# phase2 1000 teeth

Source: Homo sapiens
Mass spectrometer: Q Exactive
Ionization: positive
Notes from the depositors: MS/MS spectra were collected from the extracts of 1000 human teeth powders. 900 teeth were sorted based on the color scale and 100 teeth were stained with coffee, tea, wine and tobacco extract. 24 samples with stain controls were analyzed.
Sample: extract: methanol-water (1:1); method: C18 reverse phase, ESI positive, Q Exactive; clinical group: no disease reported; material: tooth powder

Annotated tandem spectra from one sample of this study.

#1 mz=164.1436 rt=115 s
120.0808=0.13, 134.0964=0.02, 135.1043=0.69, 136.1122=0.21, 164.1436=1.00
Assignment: C11H18N+; most likely C11H17N as [M+H]+. No structure assigned. Likely class: Benzene and substituted derivatives. Confidence 0.97.
Chance of each structure for C11H17N [M+H]+: N,N-diethyl-3-methylaniline, CCN(CC)c1cccc(C)c1 0.48 | N,N-diethyl-4-methylaniline, CCN(CC)c1ccc(C)cc1 0.04 | none of these 0.48
Peaks: 120.0808 C8H10N+ (loss of C3H8) | 135.1043 C9H13N+• | 136.1122 C9H14N+ (loss of C2H4) | 164.1436 precursor

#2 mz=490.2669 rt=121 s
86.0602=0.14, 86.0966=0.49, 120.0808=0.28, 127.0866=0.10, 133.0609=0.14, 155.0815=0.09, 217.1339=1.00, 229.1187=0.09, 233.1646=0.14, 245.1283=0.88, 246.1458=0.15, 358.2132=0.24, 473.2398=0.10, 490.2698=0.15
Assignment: C24H36N5O6+; most likely C24H35N5O6 as [M+H]+. No structure assigned. Likely class: Polypeptides. Confidence 1.00.
Chance of each structure for C24H35N5O6 [M+H]+: CC(C)CC(NC(=O)C(Cc1ccccc1)NC(=O)C1CCCN1)C(=O)NC(CC(N)=O)C(=O)O (in silico) 0.07 | CCC(C)C(NC(=O)C(Cc1ccccc1)NC(=O)C1CCCN1)C(=O)NC(CC(N)=O)C(=O)O (in silico) 0.05 | none of these 0.88
Peaks: 86.0602 C4H8NO+ | 86.0966 C5H12N+ | 120.0808 C8H10N+ | 127.0866 C6H11N2O+ | 133.0609 C4H9N2O3+ | 155.0815 C7H11N2O2+ | 217.1339 C13H17N2O+ | 229.1187 C10H17N2O4+ | 233.1646 C14H21N2O+ | 245.1283 C14H17N2O2+ | 246.1458 C10H20N3O4+ | 358.2132 C20H28N3O3+ (loss of C4H8N2O3) | 473.2398 C24H33N4O6+ (loss of NH3) | 490.2698 precursor

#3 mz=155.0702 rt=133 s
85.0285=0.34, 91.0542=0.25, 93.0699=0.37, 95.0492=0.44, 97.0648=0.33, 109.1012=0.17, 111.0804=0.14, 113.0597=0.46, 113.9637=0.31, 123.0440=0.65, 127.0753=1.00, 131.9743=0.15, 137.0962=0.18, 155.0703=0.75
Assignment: Ion formula C8H11O3+; adduct and structure open. May be an in-source fragment. Confidence 1.00.
Peaks: 85.0285 C4H5O2+ (loss of C4H6O) | 91.0542 C7H7+ (loss of CH2O2 + H2O) | 93.0699 C7H9+ (loss of CH2O3) | 95.0492 C6H7O+ (loss of C2H4O2) | 97.0648 C6H9O+ (loss of C2H2O2) | 111.0804 C7H11O+ (loss of CO2) | 113.0597 C6H9O2+ (loss of C2H2O) | 123.0440 C7H7O2+ (loss of CH4O) | 127.0753 C7H11O2+ (loss of CO) | 155.0703 precursor

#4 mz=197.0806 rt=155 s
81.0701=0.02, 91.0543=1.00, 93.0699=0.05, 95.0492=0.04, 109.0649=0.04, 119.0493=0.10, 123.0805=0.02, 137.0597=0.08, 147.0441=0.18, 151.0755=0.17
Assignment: Ion formula C10H13O4+; adduct and structure open. Confidence 1.00.
Peaks: 91.0543 C7H7+ (loss of C3H6O4) | 93.0699 C7H9+ (loss of C3H4O4) | 95.0492 C6H7O+ (loss of C4H6O3) | 109.0649 C7H9O+ (loss of C3H4O3) | 119.0493 C8H7O+ (loss of C2H6O3) | 137.0597 C8H9O2+ (loss of C2H4O2) | 147.0441 C9H7O2+ (loss of CH6O2) | 151.0755 C9H11O2+ (loss of CH2O2)

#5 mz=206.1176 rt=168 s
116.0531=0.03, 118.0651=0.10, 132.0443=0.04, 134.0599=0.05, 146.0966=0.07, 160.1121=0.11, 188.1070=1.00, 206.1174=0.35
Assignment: C12H16NO2+; most likely C12H15NO2 as [M+H]+. No structure assigned. Confidence 0.96.
Peaks: 118.0651 C8H8N+ (loss of C4H8O2) | 132.0443 C8H6NO+ (loss of C4H10O) | 134.0599 C8H8NO+ (loss of C4H8O) | 146.0966 C10H12N+ (loss of C2H4O2) | 160.1121 C11H14N+ (loss of CH2O2) | 188.1070 C12H14NO+ (loss of H2O) | 206.1174 precursor

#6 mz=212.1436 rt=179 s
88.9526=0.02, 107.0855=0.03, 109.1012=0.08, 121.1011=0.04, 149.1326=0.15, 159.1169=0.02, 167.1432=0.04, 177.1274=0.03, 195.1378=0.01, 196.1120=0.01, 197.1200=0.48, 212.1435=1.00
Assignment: C15H18N+; most likely C15H17N as [M+H]+. No structure assigned. Confidence 0.71.
Peaks: 107.0855 C8H11+ (loss of C7H7N) | 109.1012 C8H13+ (loss of C7H5N) | 121.1011 C9H13+ (loss of C6H5N) | 197.1200 C14H15N+• | 212.1435 precursor

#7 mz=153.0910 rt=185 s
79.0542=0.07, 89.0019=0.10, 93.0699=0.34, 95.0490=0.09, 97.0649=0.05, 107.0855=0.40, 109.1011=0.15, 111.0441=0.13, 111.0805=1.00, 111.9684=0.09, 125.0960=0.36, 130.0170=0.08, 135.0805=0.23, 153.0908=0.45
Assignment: Ion formula C9H13O2+; adduct and structure open. Confidence 1.00.
Peaks: 79.0542 C6H7+ (loss of C3H6O2) | 93.0699 C7H9+ (loss of C2H4O2) | 95.0490 C6H7O+ (loss of C3H6O) | 97.0649 C6H9O+ (loss of C3H4O) | 107.0855 C8H11+ (loss of CH2O2) | 109.1011 C8H13+ (loss of CO2) | 111.0441 C6H7O2+ (loss of C3H6) | 111.0805 C7H11O+ (loss of C2H2O) | 125.0960 C8H13O+ (loss of CO) | 135.0805 C9H11O+ (loss of H2O) | 153.0908 precursor

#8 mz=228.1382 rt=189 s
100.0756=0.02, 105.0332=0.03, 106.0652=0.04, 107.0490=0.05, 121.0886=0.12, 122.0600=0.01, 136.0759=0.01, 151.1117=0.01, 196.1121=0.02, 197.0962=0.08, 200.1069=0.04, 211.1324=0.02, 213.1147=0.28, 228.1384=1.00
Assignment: C15H18NO+; most likely C15H17NO as [M+H]+. No structure assigned. Confidence 0.94.
Peaks: 100.0756 C5H10NO+ (loss of C10H8) | 105.0332 C7H5O+ (loss of C8H13N) | 106.0652 C7H8N+ (loss of C8H10O) | 107.0490 C7H7O+ (loss of C8H11N) | 121.0886 C8H11N+• | 151.1117 C10H15O+ (loss of C5H3N) | 196.1121 C14H14N+ (loss of CH4O) | 197.0962 C14H13O+ (loss of CH5N) | 200.1069 C13H14NO+ (loss of C2H4) | 213.1147 C14H15NO+• | 228.1384 precursor

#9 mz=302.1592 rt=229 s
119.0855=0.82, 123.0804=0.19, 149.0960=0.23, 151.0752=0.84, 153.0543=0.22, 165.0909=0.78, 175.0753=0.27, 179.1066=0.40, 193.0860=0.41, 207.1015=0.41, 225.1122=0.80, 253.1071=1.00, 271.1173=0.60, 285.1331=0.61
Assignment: C14H24NO6+; most likely C14H20O6 as [M+NH4]+. No structure assigned. Confidence 0.99.
Chance of each structure for C14H20O6 [M+NH4]+: COC(=O)C1C(C)(C(C)=O)C(C(=O)OC)C1(C)C(C)=O 0.07 | C=CC1CC(C(=O)OC)(C(=O)OC)CC1CC(=O)OC 0.04 | none of these 0.89
Peaks: 119.0855 C9H11+ (loss of C5H13NO6) | 123.0804 C8H11O+ (loss of C6H13NO5) | 149.0960 C10H13O+ (loss of C4H11NO5) | 151.0752 C9H11O2+ (loss of C5H13NO4) | 153.0543 C8H9O3+ (loss of C6H15NO3) | 165.0909 C10H13O2+ (loss of C4H11NO4) | 175.0753 C11H11O2+ (loss of C3H13NO4) | 179.1066 C11H15O2+ (loss of C3H9NO4) | 193.0860 C11H13O3+ (loss of C3H11NO3) | 207.1015 C12H15O3+ (loss of C2H9NO3) | 225.1122 C12H17O4+ (loss of C2H7NO2) | 253.1071 C13H17O5+ (loss of CH7NO) | 271.1173 C13H19O6+ (loss of CH5N) | 285.1331 C14H21O6+ (loss of NH3)

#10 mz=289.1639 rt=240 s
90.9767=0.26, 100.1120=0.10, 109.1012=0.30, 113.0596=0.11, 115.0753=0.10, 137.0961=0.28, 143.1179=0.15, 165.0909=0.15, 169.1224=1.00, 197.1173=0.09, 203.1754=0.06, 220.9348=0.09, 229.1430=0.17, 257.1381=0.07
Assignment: C14H25O6+; most likely C14H24O6 as [M+H]+. No structure assigned. Likely class: Fatty Acyls. Confidence 0.97.
Peaks: 109.1012 C8H13+ (loss of C6H12O6) | 113.0596 C6H9O2+ (loss of C8H16O4) | 115.0753 C6H11O2+ (loss of C8H14O4) | 137.0961 C9H13O+ (loss of C5H12O5) | 169.1224 C10H17O2+ (loss of C4H8O4) | 197.1173 C11H17O3+ (loss of C3H8O3) | 229.1430 C12H21O4+ (loss of C2H4O2) | 257.1381 C13H21O5+ (loss of CH4O)

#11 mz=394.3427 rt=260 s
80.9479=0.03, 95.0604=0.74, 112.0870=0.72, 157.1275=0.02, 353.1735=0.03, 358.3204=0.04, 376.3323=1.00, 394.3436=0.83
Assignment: C23H44N3O2+; most likely C23H43N3O2 as [M+H]+. No structure assigned. Confidence 0.98.
Chance of each structure for C23H43N3O2 [M+H]+: CCCCCCC(O)CCCCCCCCCCC(=O)NCCc1c[nH]cn1 (in silico) 0.21 | none of these 0.79
Peaks: 95.0604 C5H7N2+ | 112.0870 C5H10N3+ | 376.3323 C23H42N3O+ (loss of H2O) | 394.3436 precursor

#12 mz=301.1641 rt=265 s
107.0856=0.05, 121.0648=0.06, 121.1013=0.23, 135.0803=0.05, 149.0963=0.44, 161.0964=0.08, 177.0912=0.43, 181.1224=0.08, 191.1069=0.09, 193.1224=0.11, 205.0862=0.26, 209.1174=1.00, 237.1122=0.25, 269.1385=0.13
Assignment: C15H25O6+; most likely C15H24O6 as [M+H]+. No structure assigned. Confidence 0.94.
Peaks: 107.0856 C8H11+ (loss of C7H14O6) | 121.0648 C8H9O+ (loss of C7H16O5) | 121.1013 C9H13+ (loss of C6H12O6) | 135.0803 C9H11O+ (loss of C6H14O5) | 149.0963 C10H13O+ (loss of C5H12O5) | 161.0964 C11H13O+ (loss of C4H12O5) | 181.1224 C11H17O2+ (loss of C4H8O4) | 191.1069 C12H15O2+ (loss of C3H10O4) | 193.1224 C12H17O2+ (loss of C3H8O4) | 205.0862 C12H13O3+ (loss of C3H12O3) | 209.1174 C12H17O3+ (loss of C3H8O3) | 237.1122 C13H17O4+ (loss of C2H8O2) | 269.1385 C14H21O5+ (loss of CH4O)

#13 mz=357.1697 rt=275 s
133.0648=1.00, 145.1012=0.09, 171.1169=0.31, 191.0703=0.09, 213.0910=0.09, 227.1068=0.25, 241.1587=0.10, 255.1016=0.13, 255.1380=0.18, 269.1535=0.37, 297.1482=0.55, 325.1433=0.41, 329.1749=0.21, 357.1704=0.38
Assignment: Ion formula C21H25O5+; adduct and structure open. Confidence 0.99.
Peaks: 133.0648 C9H9O+ | 145.1012 C11H13+ | 171.1169 C13H15+ (loss of C8H10O5) | 191.0703 C11H11O3+ (loss of C10H14O2) | 213.0910 C14H13O2+ (loss of C7H12O3) | 227.1068 C15H15O2+ (loss of C6H10O3) | 241.1587 C17H21O+ (loss of C4H4O4) | 255.1016 C16H15O3+ (loss of C5H10O2) | 255.1380 C17H19O2+ (loss of C4H6O3) | 269.1535 C18H21O2+ (loss of C3H4O3) | 297.1482 C19H21O3+ (loss of C2H4O2) | 325.1433 C20H21O4+ (loss of CH4O) | 329.1749 C20H25O4+ (loss of CO) | 357.1704 precursor

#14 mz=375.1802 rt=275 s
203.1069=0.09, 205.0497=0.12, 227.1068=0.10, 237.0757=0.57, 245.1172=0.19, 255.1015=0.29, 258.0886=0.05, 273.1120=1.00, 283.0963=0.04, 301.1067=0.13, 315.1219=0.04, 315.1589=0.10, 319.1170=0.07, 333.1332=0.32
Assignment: C21H27O6+; most likely C21H26O6 as [M+H]+. No structure assigned. Confidence 0.93.
Peaks: 203.1069 C13H15O2+ (loss of C8H12O4) | 205.0497 C11H9O4+ (loss of C10H18O2) | 227.1068 C15H15O2+ (loss of C6H12O4) | 237.0757 C12H13O5+ (loss of C9H14O) | 245.1172 C15H17O3+ (loss of C6H10O3) | 255.1015 C16H15O3+ (loss of C5H12O3) | 273.1120 C16H17O4+ (loss of C5H10O2) | 301.1067 C17H17O5+ (loss of C4H10O) | 315.1219 C18H19O5+ (loss of C3H8O) | 315.1589 C19H23O4+ (loss of C2H4O2) | 319.1170 C17H19O6+ (loss of C4H8) | 333.1332 C18H21O6+ (loss of C3H6)

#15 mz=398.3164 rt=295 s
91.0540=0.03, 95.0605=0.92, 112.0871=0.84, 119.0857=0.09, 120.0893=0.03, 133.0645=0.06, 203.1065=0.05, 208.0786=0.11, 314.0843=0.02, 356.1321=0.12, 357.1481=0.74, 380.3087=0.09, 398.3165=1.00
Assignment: C25H40N3O+; most likely C25H39N3O as [M+H]+. No structure assigned. Confidence 0.94.
Peaks: 95.0605 C5H7N2+ | 112.0871 C5H10N3+ | 119.0857 C9H11+ | 133.0645 C9H9O+ | 398.3165 precursor

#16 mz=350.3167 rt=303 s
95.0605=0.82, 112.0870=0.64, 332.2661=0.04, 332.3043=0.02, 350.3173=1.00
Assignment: C21H40N3O+; most likely C21H39N3O as [M+H]+. No structure assigned. Confidence 0.99.
Peaks: 95.0605 C5H7N2+ | 112.0870 C5H10N3+ | 350.3173 precursor

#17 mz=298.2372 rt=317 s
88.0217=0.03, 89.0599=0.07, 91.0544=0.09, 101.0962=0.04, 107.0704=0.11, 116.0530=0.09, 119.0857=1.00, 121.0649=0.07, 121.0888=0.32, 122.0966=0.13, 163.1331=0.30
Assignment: C17H32NO3+; most likely C17H28O3 as [M+NH4]+. No structure assigned. Confidence 0.90.
Chance of each structure for C17H28O3 [M+NH4]+: CCCCOCCOCCOC(C)(C)c1ccccc1 (in silico) 0.14 | none of these 0.86
Peaks: 91.0544 C7H7+ | 107.0704 C4H11O3+ (loss of C13H21N) | 119.0857 C9H11+ (loss of C8H21NO3) | 121.0649 C8H9O+ (loss of C9H23NO2) | 163.1331 C8H19O3+ (loss of C9H13N)

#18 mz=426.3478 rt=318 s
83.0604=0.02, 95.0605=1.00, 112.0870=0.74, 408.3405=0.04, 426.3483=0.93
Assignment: C27H44N3O+; most likely C27H43N3O as [M+H]+. No structure assigned. Confidence 0.92.
Peaks: 95.0605 C5H7N2+ | 112.0870 C5H10N3+ | 426.3483 precursor

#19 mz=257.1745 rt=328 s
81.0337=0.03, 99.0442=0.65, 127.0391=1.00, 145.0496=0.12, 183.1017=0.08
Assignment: C14H25O4+; most likely C14H24O4 as [M+H]+. No structure assigned. Confidence 0.98.
Peaks: 99.0442 C5H7O2+ (loss of C9H18O2) | 127.0391 C6H7O3+ (loss of C8H18O) | 145.0496 C6H9O4+ (loss of C8H16) | 183.1017 C10H15O3+ (loss of C4H10O)

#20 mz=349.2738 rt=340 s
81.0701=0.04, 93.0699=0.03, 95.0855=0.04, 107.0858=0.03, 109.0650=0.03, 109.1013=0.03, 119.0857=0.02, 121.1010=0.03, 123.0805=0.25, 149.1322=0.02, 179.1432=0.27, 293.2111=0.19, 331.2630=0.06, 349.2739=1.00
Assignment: Ion formula C22H37O3+; adduct and structure open. Confidence 0.99.
Peaks: 81.0701 C6H9+ | 93.0699 C7H9+ | 95.0855 C7H11+ | 107.0858 C8H11+ | 109.0650 C7H9O+ | 109.1013 C8H13+ | 119.0857 C9H11+ | 121.1010 C9H13+ | 123.0805 C8H11O+ | 149.1322 C11H17+ | 179.1432 C12H19O+ (loss of C10H18O2) | 293.2111 C18H29O3+ (loss of C4H8) | 331.2630 C22H35O2+ (loss of H2O) | 349.2739 precursor

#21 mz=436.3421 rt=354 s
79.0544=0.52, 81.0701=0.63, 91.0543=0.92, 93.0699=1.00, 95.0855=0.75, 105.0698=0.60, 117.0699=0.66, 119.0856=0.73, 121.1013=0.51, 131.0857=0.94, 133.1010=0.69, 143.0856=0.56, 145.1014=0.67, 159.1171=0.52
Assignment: Ion formula C26H46NO4+; adduct and structure open. Confidence 0.99.
Peaks: 79.0544 C6H7+ | 81.0701 C6H9+ | 91.0543 C7H7+ | 93.0699 C7H9+ | 95.0855 C7H11+ | 105.0698 C8H9+ | 117.0699 C9H9+ | 119.0856 C9H11+ | 121.1013 C9H13+ | 131.0857 C10H11+ | 133.1010 C10H13+ | 143.0856 C11H11+ | 145.1014 C11H13+ | 159.1171 C12H15+

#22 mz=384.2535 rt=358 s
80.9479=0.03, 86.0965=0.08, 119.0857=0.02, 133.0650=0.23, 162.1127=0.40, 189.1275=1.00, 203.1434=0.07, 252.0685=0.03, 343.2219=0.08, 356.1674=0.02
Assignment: Ion formula C24H34NO3+; adduct and structure open. Confidence 1.00.
Peaks: 133.0650 C9H9O+ | 162.1127 C7H16NO3+ | 189.1275 C13H17O+ (loss of C11H17NO2) | 203.1434 C14H19O+ (loss of C10H15NO2)

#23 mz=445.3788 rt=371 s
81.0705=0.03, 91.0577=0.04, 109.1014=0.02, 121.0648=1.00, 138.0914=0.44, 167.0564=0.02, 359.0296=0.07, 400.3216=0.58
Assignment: C28H49N2O2+; most likely C28H45NO2 as [M+NH4]+. No structure assigned. Likely class: Phenols. Confidence 0.81.
Peaks: 121.0648 C8H9O+ | 138.0914 C8H12NO+ | 400.3216 C26H42NO2+ (loss of C2H7N)

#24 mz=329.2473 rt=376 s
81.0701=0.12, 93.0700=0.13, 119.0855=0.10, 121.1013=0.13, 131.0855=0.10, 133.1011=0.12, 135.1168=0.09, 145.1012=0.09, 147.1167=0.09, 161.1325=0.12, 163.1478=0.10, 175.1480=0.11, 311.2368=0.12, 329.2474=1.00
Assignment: Ion formula C22H33O2+; adduct and structure open. Confidence 1.00.
Peaks: 81.0701 C6H9+ | 93.0700 C7H9+ | 119.0855 C9H11+ | 121.1013 C9H13+ | 131.0855 C10H11+ (loss of C12H22O2) | 133.1011 C10H13+ (loss of C12H20O2) | 135.1168 C10H15+ (loss of C12H18O2) | 145.1012 C11H13+ (loss of C11H20O2) | 147.1167 C11H15+ (loss of C11H18O2) | 161.1325 C12H17+ (loss of C10H16O2) | 163.1478 C12H19+ (loss of C10H14O2) | 175.1480 C13H19+ (loss of C9H14O2) | 311.2368 C22H31O+ (loss of H2O) | 329.2474 precursor
